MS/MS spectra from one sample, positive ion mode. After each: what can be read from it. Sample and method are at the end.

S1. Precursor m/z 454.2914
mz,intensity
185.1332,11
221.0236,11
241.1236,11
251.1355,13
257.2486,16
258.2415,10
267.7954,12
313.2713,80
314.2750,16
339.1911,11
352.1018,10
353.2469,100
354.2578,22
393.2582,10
Lipid: LPE 16:0 (C21H44NO7P, [M+H]+). Observed at 382 s.
Annotated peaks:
  185.1332: C14H17+
  258.2415: C15H32NO2+
  339.1911: C15H32O6P+

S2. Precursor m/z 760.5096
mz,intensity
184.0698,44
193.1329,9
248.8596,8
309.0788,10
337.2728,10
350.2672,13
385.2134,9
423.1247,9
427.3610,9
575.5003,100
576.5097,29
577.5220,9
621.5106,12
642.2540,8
Lipid: PS 34:2 (C40H74NO10P, [M+H]+). Observed at 399 s.
Annotated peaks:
  337.2728: C21H37O3+
  350.2672: C21H36NO3+
  385.2134: C20H34O5P+
  575.5003: C37H67O4+
  576.5097: C33H71NO4P+
  621.5106: C38H69O6+

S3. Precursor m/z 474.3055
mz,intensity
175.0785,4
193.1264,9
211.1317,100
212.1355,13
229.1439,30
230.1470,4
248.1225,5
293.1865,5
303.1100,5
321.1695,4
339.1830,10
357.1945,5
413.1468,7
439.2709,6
C24H44NO8+; most likely C24H40O8 as [M+NH4]+. No structure assigned. Confidence 0.96. Observed at 409 s.
Annotated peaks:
  211.1317: C12H19O3+
  229.1439: C12H21O4+

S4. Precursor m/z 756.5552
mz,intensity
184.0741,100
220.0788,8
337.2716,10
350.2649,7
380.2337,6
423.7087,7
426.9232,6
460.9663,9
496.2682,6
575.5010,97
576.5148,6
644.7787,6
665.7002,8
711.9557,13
[M+H]+ of PC 34:3, C42H78NO8P (rule-based lipid annotation). Only the total of carbons and double bonds is known. Observed at 421 s.
Annotated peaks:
  184.0741: C5H15NO4P+
  380.2337: C21H35NO3P+
  575.5010: C37H67O4+
  576.5148: C40H66NO+

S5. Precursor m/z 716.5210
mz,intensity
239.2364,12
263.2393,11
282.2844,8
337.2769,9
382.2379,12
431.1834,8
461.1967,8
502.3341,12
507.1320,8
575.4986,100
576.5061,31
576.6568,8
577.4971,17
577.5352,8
PE 34:2, C39H74NO8P, [M+H]+; phosphatidylethanolamine by its class-specific fragments. Sum composition; the individual chains are not resolved. Observed at 438 s.
Annotated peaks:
  239.2364: C16H31O+
  382.2379: C24H32NO3+

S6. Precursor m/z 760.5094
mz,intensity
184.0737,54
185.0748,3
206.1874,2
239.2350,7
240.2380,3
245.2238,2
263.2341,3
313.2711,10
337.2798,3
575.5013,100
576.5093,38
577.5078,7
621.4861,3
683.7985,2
Level 3: PS 34:2 | C40H74NO10P | [M+H]+. Observed at 440 s.
Annotated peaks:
  575.5013: C37H67O4+
  576.5093: C33H71NO4P+

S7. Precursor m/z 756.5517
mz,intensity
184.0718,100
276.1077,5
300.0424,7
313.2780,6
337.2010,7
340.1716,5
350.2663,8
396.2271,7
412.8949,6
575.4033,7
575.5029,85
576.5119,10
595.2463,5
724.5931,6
Fragments are those of a phosphatidylcholine. Mass fits PC 34:3, C42H78NO8P, as [M+H]+. Observed at 442 s.
Annotated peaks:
  337.2010: C19H29O5+
  575.5029: C37H67O4+

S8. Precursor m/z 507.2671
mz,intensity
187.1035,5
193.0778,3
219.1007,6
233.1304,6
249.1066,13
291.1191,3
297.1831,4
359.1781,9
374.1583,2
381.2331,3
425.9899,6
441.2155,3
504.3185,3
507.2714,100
No annotation. Observed at 463 s.

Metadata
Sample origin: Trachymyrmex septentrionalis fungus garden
MS platform: maXis
Study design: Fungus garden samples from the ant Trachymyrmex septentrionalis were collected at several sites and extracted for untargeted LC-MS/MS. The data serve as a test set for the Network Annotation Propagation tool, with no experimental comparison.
Extract: dichloromethane/methanol
Material: fungus garden
Method: C18 reversed phase, ESI, maXis Q-TOF
Dataset: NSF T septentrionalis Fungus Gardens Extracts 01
